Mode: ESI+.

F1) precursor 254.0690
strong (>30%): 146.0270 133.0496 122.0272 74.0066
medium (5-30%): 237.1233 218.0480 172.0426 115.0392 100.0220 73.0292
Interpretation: C8H16NO6S+; most likely C8H15NO6S as [M+H]+. No structure assigned. Estimated probability 0.98. It comes off at 8.5 min. CE 30.
Peak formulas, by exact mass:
  218.0480 = C8H12NO4S+ (2 H2O lost)
  172.0426 = C7H10NO2S+ (CH6O4 lost)
  146.0270 = C5H8NO2S+
  133.0496 = C5H9O4+
  122.0272 = C3H8NO2S+
  115.0392 = C5H7O3+
  100.0220 = C4H6NS+
  74.0066 = C2H4NS+
  73.0292 = C3H5O2+

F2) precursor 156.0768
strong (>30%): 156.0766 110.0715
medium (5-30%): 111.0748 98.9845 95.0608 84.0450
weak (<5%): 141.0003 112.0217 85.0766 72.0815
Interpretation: The ion is C6H10N3O2+. Likely class: Carboxylic acids and derivatives. Possibly formed in the source. Estimated probability 1.00. It comes off at 8.5 min. CE 30.
Peak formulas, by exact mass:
  156.0766 = C6H10N3O2+ precursor
  110.0715 = C5H8N3+ (CH2O2 lost)
  95.0608 = C5H7N2+ (CH3NO2 lost)
  84.0450 = C4H6NO+ (C2H4N2O lost)

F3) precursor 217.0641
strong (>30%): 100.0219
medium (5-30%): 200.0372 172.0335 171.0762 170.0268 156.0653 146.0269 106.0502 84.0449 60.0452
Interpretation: C8H13N2O3S+; most likely C8H12N2O3S as [M+H]+. No structure assigned. Estimated probability 0.79. It comes off at 8.5 min. CE 30.
Peak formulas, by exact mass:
  200.0372 = C8H10NO3S+ (NH3 lost)
  171.0762 = C7H11N2O3+ (CH2S lost)
  170.0268 = C7H8NO2S+ (CH5NO lost)
  156.0653 = C7H10NO3+ (CH3NS lost)
  146.0269 = C5H8NO2S+ (C3H5NO lost)
  106.0502 = C3H8NO3+
  100.0219 = C4H6NS+
  84.0449 = C4H6NO+
  60.0452 = C2H6NO+

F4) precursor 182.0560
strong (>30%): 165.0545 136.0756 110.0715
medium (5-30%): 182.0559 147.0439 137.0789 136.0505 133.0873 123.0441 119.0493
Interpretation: The ion is C7H8N3O3+. Another ion of the same compound would help confirm this. Estimated probability 0.98. It comes off at 8.6 min. CE 30.
Peak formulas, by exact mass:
  182.0559 = C7H8N3O3+ precursor
  165.0545 = C7H7N3O2+•
  147.0439 = C7H5N3O+•
  136.0505 = C6H6N3O+ (CH2O2 lost)
  110.0715 = C5H8N3+ (C2O3 lost)

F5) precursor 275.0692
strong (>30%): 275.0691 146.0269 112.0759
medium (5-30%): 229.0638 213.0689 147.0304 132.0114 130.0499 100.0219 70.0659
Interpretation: Tentative composition C10H15N2O5S+. Likely class: Carboxylic acids and derivatives. Estimated probability 0.80. It comes off at 8.6 min. CE 30.
Peak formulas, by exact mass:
  275.0691 = C10H15N2O5S+ precursor
  229.0638 = C9H13N2O3S+ (CH2O2 lost)
  213.0689 = C9H13N2O2S+ (CH2O3 lost)
  146.0269 = C5H8NO2S+
  132.0114 = C4H6NO2S+
  130.0499 = C5H8NO3+
  112.0759 = C6H10NO+
  100.0219 = C4H6NS+
  70.0659 = C4H8N+

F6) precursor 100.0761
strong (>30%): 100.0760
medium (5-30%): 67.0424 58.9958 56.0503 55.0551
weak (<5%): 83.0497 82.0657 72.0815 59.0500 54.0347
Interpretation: The ion is C5H10NO+. Possibly formed in the source. Estimated probability 0.90. It comes off at 8.6 min. CE 30.
Peak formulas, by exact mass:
  100.0760 = C5H10NO+ precursor
  83.0497 = C5H7O+ (NH3 lost)
  82.0657 = C5H8N+ (H2O lost)
  72.0815 = C4H10N+ (CO lost)
  59.0500 = C3H7O+ (C2H3N lost)
  56.0503 = C3H6N+ (C2H4O lost)
  55.0551 = C4H7+ (CH3NO lost)
  54.0347 = C3H4N+ (C2H6O lost)

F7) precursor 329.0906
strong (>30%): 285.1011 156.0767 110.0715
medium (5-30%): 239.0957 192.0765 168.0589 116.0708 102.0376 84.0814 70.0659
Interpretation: C12H17N4O5S+; most likely C12H16N4O5S as [M+H]+. No structure assigned. Likely class: Carboxylic acids and derivatives. Estimated probability 0.94. It comes off at 8.6 min. CE 30.
Possible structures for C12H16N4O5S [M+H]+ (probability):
  O=C(O)C(Cc1cnc[nH]1)NC(=O)C1CSCC(C(=O)O)N1 (in silico), p=12%
  none of these, p=88%
Peak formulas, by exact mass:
  285.1011 = C11H17N4O3S+ (CO2 lost)
  239.0957 = C10H15N4OS+ (C2H2O4 lost)
  192.0765 = C9H10N3O2+
  168.0589 = C7H10N3S+
  156.0767 = C6H10N3O2+
  116.0708 = C5H10NO2+
  110.0715 = C5H8N3+
  102.0376 = C4H8NS+
  84.0814 = C5H10N+
  70.0659 = C4H8N+

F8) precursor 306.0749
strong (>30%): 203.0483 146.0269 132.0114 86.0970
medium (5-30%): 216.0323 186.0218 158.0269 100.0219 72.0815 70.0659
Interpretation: C10H16N3O6S+; most likely C10H15N3O6S as [M+H]+. No structure assigned. Likely class: Carboxylic acids and derivatives. Estimated probability 0.93. It comes off at 8.6 min. CE 30.
Peak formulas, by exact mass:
  216.0323 = C8H10NO4S+ (C2H6N2O2 lost)
  203.0483 = C7H11N2O3S+
  186.0218 = C7H8NO3S+
  158.0269 = C6H8NO2S+
  146.0269 = C5H8NO2S+
  132.0114 = C4H6NO2S+
  100.0219 = C4H6NS+
  86.0970 = C5H12N+
  72.0815 = C4H10N+
  70.0659 = C4H8N+

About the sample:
Organism: Mus musculus gut microbiota
MS platform: Thermo Q Exactive Orbitrap
Treatment: 13C-cellulose
Dose: 4 g/L
Material: culture medium of fecal microbiota
Time: 24 h
Method: HILIC positive mode
Sample metadata: chromatography: HILIC; SeQuant ZIC-HILIC (150 x 2.1mm, 5um)
Title: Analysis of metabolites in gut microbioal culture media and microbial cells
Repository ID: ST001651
